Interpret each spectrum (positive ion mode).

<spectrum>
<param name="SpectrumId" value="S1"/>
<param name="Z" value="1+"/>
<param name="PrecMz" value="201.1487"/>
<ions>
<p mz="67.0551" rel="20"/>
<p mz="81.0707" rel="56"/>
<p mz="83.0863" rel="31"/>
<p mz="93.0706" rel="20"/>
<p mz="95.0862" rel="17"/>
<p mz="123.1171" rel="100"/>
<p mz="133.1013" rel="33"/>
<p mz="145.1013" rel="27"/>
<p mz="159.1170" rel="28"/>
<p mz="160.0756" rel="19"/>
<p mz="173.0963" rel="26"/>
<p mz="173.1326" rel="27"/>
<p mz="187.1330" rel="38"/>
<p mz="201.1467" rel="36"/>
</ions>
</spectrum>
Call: Ion C11H21O3+, likely [M+H]+ of C11H20O3; structure open. (p = 0.92). Observed at 10.0 min.
Ranked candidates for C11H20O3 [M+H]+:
- Methyl 9-oxodecanoate, COC(=O)CCCCCCCC(C)=O 0.43
- methyl (2S,4S,6R)-2,4,6-trimethyl-7-oxoheptanoate, COC(=O)C(C)CC(C)CC(C)C=O 0.05
- not listed 0.52
Assigned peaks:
- 187.1330: C10H19O3+ (CH2 lost)
- 123.1171: C9H15+ (C2H6O3 lost)
- 95.0862: C7H11+
- 93.0706: C7H9+
- 83.0863: C6H11+
- 81.0707: C6H9+
- 67.0551: C5H7+

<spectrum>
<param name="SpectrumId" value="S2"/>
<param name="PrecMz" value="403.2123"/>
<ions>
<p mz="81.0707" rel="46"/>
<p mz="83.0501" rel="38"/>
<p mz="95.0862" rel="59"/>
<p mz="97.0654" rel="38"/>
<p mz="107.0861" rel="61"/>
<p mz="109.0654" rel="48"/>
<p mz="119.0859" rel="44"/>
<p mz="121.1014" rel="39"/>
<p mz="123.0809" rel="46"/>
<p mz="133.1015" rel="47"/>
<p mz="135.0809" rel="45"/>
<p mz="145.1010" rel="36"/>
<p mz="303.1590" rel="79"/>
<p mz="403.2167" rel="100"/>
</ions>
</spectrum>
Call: Not annotated. Observed at 9.9 min.

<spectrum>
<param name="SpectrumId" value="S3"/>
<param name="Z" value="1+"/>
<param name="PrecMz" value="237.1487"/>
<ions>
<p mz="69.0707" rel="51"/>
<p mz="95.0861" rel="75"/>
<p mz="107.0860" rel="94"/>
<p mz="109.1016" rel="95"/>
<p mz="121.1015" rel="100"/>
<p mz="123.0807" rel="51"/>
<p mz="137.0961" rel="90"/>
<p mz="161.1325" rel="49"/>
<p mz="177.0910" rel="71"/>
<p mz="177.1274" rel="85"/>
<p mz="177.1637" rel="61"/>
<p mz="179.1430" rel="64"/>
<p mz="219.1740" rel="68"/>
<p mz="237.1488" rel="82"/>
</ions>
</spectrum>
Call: The ion is C14H21O3+. (p = 0.99). Observed at 10.0 min.
Assigned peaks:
- 237.1488: precursor
- 179.1430: C12H19O+ (C2H2O2 lost)
- 177.1274: C12H17O+ (C2H4O2 lost)
- 177.0910: C11H13O2+ (C3H8O lost)
- 161.1325: C12H17+ (C2H4O3 lost)
- 137.0961: C9H13O+
- 109.1016: C8H13+
- 107.0860: C8H11+
- 95.0861: C7H11+
- 69.0707: C5H9+

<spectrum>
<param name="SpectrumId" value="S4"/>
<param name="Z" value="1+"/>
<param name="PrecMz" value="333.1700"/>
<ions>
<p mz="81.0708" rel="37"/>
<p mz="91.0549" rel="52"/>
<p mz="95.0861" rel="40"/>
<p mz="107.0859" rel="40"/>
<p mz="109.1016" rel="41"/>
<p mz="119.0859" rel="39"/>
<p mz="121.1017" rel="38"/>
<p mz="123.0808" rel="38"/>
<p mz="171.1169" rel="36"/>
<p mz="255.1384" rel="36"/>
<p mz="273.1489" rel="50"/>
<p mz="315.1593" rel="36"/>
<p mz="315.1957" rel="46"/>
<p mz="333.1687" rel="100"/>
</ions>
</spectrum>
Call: The ion is C19H25O5+. (p = 1.00). Observed at 10.1 min.
Assigned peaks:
- 333.1687: precursor
- 315.1593: C19H23O4+ (H2O lost)
- 273.1489: C17H21O3+ (C2H4O2 lost)
- 255.1384: C17H19O2+ (C2H6O3 lost)
- 171.1169: C13H15+
- 119.0859: C9H11+
- 109.1016: C8H13+
- 107.0859: C8H11+
- 95.0861: C7H11+
- 91.0549: C7H7+
- 81.0708: C6H9+

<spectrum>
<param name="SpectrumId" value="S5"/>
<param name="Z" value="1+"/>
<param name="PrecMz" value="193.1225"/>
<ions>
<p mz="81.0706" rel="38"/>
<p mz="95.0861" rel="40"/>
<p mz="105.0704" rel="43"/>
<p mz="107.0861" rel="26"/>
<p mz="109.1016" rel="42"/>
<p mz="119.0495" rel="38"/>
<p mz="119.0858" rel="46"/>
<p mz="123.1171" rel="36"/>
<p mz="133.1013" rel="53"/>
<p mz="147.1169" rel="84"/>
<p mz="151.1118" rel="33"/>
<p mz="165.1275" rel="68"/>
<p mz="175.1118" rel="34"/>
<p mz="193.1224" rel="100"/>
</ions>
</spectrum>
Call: The ion is C12H17O2+. (p = 1.00). Observed at 10.0 min.
Assigned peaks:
- 193.1224: precursor
- 175.1118: C12H15O+ (H2O lost)
- 165.1275: C11H17O+ (CO lost)
- 151.1118: C10H15O+ (C2H2O lost)
- 147.1169: C11H15+ (CH2O2 lost)
- 123.1171: C9H15+ (C3H2O2 lost)
- 119.0858: C9H11+ (C3H6O2 lost)
- 119.0495: C8H7O+ (C4H10O lost)
- 109.1016: C8H13+ (C4H4O2 lost)
- 107.0861: C8H11+ (C4H6O2 lost)
- 105.0704: C8H9+ (C4H8O2 lost)
- 95.0861: C7H11+ (C5H6O2 lost)
- 81.0706: C6H9+

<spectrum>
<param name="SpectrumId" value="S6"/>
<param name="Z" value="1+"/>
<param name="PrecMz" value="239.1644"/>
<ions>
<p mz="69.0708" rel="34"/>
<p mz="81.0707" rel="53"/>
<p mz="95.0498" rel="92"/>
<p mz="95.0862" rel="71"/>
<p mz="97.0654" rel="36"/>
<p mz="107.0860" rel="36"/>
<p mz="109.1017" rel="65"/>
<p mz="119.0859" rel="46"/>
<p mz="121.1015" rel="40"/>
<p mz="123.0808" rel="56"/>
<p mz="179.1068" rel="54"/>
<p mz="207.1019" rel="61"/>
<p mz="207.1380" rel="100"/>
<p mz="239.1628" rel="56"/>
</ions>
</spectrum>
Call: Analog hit: Walleminone | C=C1CC(O)C(O)C(C)C(=O)CC2C1CC2(C)C | [M+H]+ | delta -14.0157 | -CH2. Formula C14H22O3, [M+H]+. The link is tentative. Observed at 9.9 min.
Assigned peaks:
- 239.1628: precursor
- 179.1068: C11H15O2+ (C3H8O lost)
- 119.0859: C9H11+
- 109.1017: C8H13+
- 107.0860: C8H11+
- 97.0654: C6H9O+
- 95.0862: C7H11+
- 95.0498: C6H7O+
- 81.0707: C6H9+
- 69.0708: C5H9+

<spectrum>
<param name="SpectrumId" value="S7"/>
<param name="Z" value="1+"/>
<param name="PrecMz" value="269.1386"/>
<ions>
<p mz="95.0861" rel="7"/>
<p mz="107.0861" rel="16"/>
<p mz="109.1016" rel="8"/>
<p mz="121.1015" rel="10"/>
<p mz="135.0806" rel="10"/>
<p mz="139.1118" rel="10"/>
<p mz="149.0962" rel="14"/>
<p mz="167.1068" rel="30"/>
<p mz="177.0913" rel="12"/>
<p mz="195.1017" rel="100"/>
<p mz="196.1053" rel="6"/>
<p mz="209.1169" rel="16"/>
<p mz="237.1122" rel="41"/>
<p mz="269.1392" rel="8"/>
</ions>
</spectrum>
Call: The ion is C14H21O5+. (p = 1.00). Observed at 9.9 min.
Assigned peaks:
- 269.1392: precursor
- 237.1122: C13H17O4+ (CH4O lost)
- 209.1169: C12H17O3+ (C2H4O2 lost)
- 195.1017: C11H15O3+ (C3H6O2 lost)
- 177.0913: C11H13O2+ (C3H8O3 lost)
- 167.1068: C10H15O2+
- 149.0962: C10H13O+
- 139.1118: C9H15O+
- 135.0806: C9H11O+
- 109.1016: C8H13+
- 107.0861: C8H11+
- 95.0861: C7H11+

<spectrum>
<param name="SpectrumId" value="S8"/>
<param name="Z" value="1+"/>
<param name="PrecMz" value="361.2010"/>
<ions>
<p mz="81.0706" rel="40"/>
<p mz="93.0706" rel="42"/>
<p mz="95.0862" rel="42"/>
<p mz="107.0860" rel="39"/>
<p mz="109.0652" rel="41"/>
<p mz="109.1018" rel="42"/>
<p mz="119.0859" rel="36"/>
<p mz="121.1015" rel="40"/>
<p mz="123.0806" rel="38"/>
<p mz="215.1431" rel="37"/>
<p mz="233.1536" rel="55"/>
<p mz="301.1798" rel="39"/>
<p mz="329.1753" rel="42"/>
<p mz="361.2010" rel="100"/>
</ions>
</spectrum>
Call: The ion is C21H29O5+. (p = 0.99). Observed at 10.1 min.
Assigned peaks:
- 361.2010: precursor
- 329.1753: C20H25O4+ (CH4O lost)
- 301.1798: C19H25O3+ (C2H4O2 lost)
- 233.1536: C15H21O2+
- 215.1431: C15H19O+
- 119.0859: C9H11+
- 109.1018: C8H13+
- 109.0652: C7H9O+
- 107.0860: C8H11+
- 95.0862: C7H11+
- 93.0706: C7H9+
- 81.0706: C6H9+

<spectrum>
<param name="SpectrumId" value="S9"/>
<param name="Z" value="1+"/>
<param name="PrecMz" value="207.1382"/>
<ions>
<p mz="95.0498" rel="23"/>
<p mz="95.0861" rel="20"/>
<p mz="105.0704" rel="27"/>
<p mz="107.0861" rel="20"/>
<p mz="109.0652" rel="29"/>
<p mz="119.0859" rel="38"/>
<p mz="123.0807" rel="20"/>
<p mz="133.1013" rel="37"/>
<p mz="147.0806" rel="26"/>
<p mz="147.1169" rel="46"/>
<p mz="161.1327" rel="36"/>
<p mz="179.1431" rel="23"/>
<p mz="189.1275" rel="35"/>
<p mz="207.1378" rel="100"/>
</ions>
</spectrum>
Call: The ion is C13H19O2+. (p = 1.00). Observed at 10.0 min.
Assigned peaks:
- 207.1378: precursor
- 189.1275: C13H17O+ (H2O lost)
- 179.1431: C12H19O+ (CO lost)
- 161.1327: C12H17+ (CH2O2 lost)
- 147.1169: C11H15+ (C2H4O2 lost)
- 147.0806: C10H11O+ (C3H8O lost)
- 119.0859: C9H11+ (C4H8O2 lost)
- 109.0652: C7H9O+ (C6H10O lost)
- 107.0861: C8H11+
- 105.0704: C8H9+
- 95.0861: C7H11+
- 95.0498: C6H7O+

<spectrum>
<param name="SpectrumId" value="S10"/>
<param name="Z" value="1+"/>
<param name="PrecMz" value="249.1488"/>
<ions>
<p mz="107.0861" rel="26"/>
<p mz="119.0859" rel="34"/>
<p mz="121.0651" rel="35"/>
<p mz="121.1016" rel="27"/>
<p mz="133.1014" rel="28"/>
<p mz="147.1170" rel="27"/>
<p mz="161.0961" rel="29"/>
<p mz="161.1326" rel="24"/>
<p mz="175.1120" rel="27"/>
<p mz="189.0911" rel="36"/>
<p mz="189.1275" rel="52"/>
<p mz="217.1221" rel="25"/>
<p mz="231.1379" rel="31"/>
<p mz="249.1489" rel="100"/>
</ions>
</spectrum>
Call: The ion is C15H21O3+. (p = 1.00). Observed at 10.0 min.
Assigned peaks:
- 249.1489: precursor
- 231.1379: C15H19O2+ (H2O lost)
- 217.1221: C14H17O2+ (CH4O lost)
- 189.1275: C13H17O+ (C2H4O2 lost)
- 189.0911: C12H13O2+ (C3H8O lost)
- 175.1120: C12H15O+ (C3H6O2 lost)
- 161.1326: C12H17+ (C3H4O3 lost)
- 161.0961: C11H13O+ (C4H8O2 lost)
- 147.1170: C11H15+
- 121.0651: C8H9O+
- 119.0859: C9H11+
- 107.0861: C8H11+

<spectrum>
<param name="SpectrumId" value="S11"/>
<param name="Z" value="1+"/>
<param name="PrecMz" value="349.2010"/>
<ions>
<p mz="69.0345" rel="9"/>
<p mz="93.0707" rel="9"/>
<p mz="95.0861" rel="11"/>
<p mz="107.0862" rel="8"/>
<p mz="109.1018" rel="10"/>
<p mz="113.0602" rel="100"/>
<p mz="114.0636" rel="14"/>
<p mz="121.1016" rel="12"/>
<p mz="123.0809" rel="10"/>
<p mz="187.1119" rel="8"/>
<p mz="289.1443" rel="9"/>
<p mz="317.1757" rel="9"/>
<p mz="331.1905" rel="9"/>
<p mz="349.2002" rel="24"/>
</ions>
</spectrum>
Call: The ion is C20H29O5+. (p = 1.00). Observed at 10.0 min.
Assigned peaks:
- 349.2002: precursor
- 331.1905: C20H27O4+ (H2O lost)
- 317.1757: C19H25O4+ (CH4O lost)
- 289.1443: C17H21O4+ (C3H8O lost)
- 187.1119: C13H15O+
- 113.0602: C6H9O2+
- 109.1018: C8H13+
- 107.0862: C8H11+
- 95.0861: C7H11+
- 93.0707: C7H9+
- 69.0345: C4H5O+

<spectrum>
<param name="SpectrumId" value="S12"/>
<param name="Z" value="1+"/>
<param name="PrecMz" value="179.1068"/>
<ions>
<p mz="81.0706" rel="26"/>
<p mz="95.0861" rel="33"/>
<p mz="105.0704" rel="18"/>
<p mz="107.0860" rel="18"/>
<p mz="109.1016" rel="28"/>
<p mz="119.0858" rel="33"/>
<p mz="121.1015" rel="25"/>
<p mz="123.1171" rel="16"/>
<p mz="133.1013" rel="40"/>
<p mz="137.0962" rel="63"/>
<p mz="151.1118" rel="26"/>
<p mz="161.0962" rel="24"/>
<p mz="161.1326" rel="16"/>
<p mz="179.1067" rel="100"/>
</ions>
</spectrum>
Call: The ion is C11H15O2+. (p = 1.00). Observed at 10.1 min.
Assigned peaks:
- 179.1067: precursor
- 161.0962: C11H13O+ (H2O lost)
- 151.1118: C10H15O+ (CO lost)
- 137.0962: C9H13O+ (C2H2O lost)
- 123.1171: C9H15+ (C2O2 lost)
- 119.0858: C9H11+ (C2H4O2 lost)
- 109.1016: C8H13+ (C3H2O2 lost)
- 107.0860: C8H11+ (C3H4O2 lost)
- 105.0704: C8H9+ (C3H6O2 lost)
- 95.0861: C7H11+ (C4H4O2 lost)
- 81.0706: C6H9+ (C5H6O2 lost)

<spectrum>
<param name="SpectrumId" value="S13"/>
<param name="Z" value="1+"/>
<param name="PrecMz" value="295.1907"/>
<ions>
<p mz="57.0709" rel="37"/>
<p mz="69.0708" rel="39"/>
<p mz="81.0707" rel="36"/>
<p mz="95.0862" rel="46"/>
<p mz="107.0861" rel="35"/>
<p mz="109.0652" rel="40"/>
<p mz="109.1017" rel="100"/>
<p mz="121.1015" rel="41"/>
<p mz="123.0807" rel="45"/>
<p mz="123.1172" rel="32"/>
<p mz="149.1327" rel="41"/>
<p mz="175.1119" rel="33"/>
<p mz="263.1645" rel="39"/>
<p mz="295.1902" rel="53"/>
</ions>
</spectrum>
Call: Ion C17H27O4+, likely [M+H]+ of C17H26O4; structure open. (p = 0.83). Observed at 9.9 min.
Ranked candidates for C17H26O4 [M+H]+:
- Phytuberin, CC(=O)OC(C)(C)C1CCC2(C)COC3(C)C=COC23C1 0.06
- C=C1C(C)CCC2(C)C1CC=C1C(OC)OC(OC)C12O 0.05
- not listed 0.89
Assigned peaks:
- 295.1902: precursor
- 263.1645: C16H23O3+ (CH4O lost)
- 175.1119: C12H15O+
- 149.1327: C11H17+
- 123.1172: C9H15+
- 109.1017: C8H13+
- 109.0652: C7H9O+
- 107.0861: C8H11+
- 95.0862: C7H11+
- 81.0707: C6H9+
- 69.0708: C5H9+
- 57.0709: C4H9+

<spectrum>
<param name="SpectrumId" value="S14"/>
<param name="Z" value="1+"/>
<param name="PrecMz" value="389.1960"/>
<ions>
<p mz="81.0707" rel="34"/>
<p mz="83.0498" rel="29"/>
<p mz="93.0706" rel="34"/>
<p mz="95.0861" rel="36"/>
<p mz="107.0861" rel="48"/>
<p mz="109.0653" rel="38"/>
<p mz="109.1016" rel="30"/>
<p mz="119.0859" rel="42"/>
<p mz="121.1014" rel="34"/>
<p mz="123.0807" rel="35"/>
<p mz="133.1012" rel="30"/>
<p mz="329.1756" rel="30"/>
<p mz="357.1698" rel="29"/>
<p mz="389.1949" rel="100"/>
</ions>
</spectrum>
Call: The ion is C22H29O6+. (p = 1.00). Observed at 9.9 min.
Assigned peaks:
- 389.1949: precursor
- 357.1698: C21H25O5+ (CH4O lost)
- 329.1756: C20H25O4+ (C2H4O2 lost)
- 119.0859: C9H11+
- 109.1016: C8H13+
- 109.0653: C7H9O+
- 107.0861: C8H11+
- 95.0861: C7H11+
- 93.0706: C7H9+
- 83.0498: C5H7O+
- 81.0707: C6H9+

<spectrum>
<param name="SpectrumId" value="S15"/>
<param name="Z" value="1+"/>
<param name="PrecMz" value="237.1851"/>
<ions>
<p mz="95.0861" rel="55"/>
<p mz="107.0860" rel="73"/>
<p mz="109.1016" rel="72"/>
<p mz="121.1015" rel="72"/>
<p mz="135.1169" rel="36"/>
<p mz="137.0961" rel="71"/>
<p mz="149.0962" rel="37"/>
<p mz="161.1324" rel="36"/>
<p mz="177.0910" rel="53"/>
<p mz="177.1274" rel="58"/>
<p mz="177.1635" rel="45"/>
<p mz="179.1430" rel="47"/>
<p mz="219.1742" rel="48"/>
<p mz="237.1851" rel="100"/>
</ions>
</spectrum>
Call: The ion is C15H25O2+. Class: Prenol lipids. (p = 1.00). Observed at 10.0 min.
Assigned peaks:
- 237.1851: precursor
- 219.1742: C15H23O+ (H2O lost)
- 179.1430: C12H19O+ (C3H6O lost)
- 177.1635: C13H21+ (C2H4O2 lost)
- 177.1274: C12H17O+ (C3H8O lost)
- 161.1324: C12H17+ (C3H8O2 lost)
- 149.0962: C10H13O+ (C5H12O lost)
- 137.0961: C9H13O+
- 135.1169: C10H15+
- 109.1016: C8H13+
- 107.0860: C8H11+
- 95.0861: C7H11+

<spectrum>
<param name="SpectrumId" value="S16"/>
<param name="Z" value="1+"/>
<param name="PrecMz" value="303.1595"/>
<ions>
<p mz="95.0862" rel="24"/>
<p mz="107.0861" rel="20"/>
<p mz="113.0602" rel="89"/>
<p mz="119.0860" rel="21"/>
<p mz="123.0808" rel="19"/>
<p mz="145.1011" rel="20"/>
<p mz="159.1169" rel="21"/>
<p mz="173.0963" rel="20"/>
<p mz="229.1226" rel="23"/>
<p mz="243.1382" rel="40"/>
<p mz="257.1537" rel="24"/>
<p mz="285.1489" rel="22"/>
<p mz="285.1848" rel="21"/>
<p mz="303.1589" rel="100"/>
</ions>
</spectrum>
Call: The ion is C18H23O4+. (p = 0.99). Observed at 10.0 min.
Assigned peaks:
- 303.1589: precursor
- 285.1489: C18H21O3+ (H2O lost)
- 257.1537: C17H21O2+ (CH2O2 lost)
- 243.1382: C16H19O2+ (C2H4O2 lost)
- 229.1226: C15H17O2+ (C3H6O2 lost)
- 173.0963: C12H13O+
- 159.1169: C12H15+
- 145.1011: C11H13+
- 119.0860: C9H11+
- 113.0602: C6H9O2+
- 107.0861: C8H11+
- 95.0862: C7H11+

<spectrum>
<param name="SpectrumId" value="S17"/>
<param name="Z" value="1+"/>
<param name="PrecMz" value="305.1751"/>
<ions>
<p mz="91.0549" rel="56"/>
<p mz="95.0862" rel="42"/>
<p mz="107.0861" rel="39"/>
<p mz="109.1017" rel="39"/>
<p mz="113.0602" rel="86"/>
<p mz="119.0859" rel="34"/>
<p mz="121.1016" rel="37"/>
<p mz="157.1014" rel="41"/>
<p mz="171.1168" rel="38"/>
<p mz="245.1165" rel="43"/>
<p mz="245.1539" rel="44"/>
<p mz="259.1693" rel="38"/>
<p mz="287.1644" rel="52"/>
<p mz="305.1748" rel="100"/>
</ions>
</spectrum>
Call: The ion is C18H25O4+. (p = 0.97). Observed at 10.0 min.
Ranked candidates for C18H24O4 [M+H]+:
- C=C1CCC(C2CC(=O)OC2=O)C(=O)CCC2C1CC2(C)C 0.20
- not listed 0.80
Assigned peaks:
- 305.1748: precursor
- 287.1644: C18H23O3+ (H2O lost)
- 259.1693: C17H23O2+ (CH2O2 lost)
- 245.1539: C16H21O2+ (C2H4O2 lost)
- 171.1168: C13H15+
- 157.1014: C12H13+
- 119.0859: C9H11+
- 113.0602: C6H9O2+
- 109.1017: C8H13+
- 107.0861: C8H11+
- 95.0862: C7H11+
- 91.0549: C7H7+

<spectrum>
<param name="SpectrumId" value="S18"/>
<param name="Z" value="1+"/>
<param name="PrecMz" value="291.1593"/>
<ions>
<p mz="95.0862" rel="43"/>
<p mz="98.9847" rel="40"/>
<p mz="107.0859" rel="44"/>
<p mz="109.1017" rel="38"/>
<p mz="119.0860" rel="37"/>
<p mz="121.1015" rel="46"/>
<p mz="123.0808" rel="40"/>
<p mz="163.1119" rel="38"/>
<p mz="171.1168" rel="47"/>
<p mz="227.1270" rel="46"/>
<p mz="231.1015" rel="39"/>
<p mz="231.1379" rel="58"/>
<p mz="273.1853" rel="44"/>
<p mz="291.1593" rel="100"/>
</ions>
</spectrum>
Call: The ion is C17H23O4+. (p = 0.96). Observed at 10.1 min.
Assigned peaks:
- 291.1593: precursor
- 231.1379: C15H19O2+ (C2H4O2 lost)
- 231.1015: C14H15O3+ (C3H8O lost)
- 171.1168: C13H15+
- 163.1119: C11H15O+
- 119.0860: C9H11+
- 109.1017: C8H13+
- 107.0859: C8H11+
- 95.0862: C7H11+

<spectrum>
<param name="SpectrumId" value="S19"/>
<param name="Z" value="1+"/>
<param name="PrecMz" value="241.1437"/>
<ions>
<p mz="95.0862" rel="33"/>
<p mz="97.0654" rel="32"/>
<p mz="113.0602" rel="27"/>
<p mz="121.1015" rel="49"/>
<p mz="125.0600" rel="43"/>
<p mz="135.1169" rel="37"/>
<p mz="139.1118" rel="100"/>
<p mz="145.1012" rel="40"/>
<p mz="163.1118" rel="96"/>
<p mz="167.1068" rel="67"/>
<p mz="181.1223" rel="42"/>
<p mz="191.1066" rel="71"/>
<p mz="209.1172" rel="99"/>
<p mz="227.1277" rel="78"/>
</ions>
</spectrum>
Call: The ion is C13H21O4+. (p = 1.00). Observed at 10.0 min.
Assigned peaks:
- 227.1277: C12H19O4+ (CH2 lost)
- 209.1172: C12H17O3+ (CH4O lost)
- 191.1066: C12H15O2+ (CH6O2 lost)
- 181.1223: C11H17O2+ (C2H4O2 lost)
- 167.1068: C10H15O2+ (C3H6O2 lost)
- 163.1118: C11H15O+ (C2H6O3 lost)
- 145.1012: C11H13+ (C2H8O4 lost)
- 139.1118: C9H15O+
- 135.1169: C10H15+
- 125.0600: C7H9O2+
- 113.0602: C6H9O2+
- 97.0654: C6H9O+
- 95.0862: C7H11+

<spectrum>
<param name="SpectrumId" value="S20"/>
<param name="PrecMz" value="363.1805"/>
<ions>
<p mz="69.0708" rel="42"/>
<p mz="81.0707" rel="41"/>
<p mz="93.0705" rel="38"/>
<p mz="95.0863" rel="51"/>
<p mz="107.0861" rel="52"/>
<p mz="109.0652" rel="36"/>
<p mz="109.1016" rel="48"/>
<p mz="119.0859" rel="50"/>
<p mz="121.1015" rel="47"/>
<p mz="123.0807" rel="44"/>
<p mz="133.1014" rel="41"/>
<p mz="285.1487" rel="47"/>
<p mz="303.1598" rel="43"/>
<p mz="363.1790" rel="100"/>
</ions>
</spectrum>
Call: No annotation. Observed at 10.1 min.

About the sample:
Source given for the study: environmental samples
Method: laboratory 12
Extract: PPL solid-phase extraction
Material: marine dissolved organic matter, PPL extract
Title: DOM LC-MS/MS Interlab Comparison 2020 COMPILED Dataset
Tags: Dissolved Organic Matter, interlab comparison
